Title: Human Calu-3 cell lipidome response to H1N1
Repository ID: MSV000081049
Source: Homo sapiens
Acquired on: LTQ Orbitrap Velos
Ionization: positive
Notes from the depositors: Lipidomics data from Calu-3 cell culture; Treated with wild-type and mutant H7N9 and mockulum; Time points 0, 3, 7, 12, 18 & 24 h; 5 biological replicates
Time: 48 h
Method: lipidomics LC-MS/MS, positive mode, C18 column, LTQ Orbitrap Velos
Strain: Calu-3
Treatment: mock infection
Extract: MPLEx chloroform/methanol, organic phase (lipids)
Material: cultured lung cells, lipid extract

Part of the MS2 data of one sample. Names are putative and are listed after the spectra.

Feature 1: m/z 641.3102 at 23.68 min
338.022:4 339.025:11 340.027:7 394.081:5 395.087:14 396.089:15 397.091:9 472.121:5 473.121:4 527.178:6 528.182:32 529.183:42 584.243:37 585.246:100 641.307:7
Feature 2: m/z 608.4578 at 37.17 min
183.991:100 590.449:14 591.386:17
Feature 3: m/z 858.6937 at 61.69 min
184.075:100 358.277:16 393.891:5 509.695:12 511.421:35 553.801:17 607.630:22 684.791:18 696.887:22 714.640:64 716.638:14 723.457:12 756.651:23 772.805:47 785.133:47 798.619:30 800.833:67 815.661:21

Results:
1 (641.3102): Level 4: C33H37FN10O3 | [M+H]+.
Peaks: 396.089 = C22H11FN5O2+; 473.121 = C21H14FN10O3+; 529.183 = C25H22FN10O3+; 584.243 = C29H29FN10O3+•; 585.246 = C29H30FN10O3+ loss of C4H8; 641.307 = C33H38FN10O3+ precursor
2 (608.4578): Formula C32H67NO5P2 ([M+H]+), rings plus double bonds: 1. No structure assigned.
Peaks: 590.449 = C32H66NO4P2+ loss of H2O
3 (858.6937): Level 3: PC 41:1 | C49H96NO8P | [M+H]+.
Peaks: 714.640 = C46H84NO4+; 756.651 = C48H86NO5+
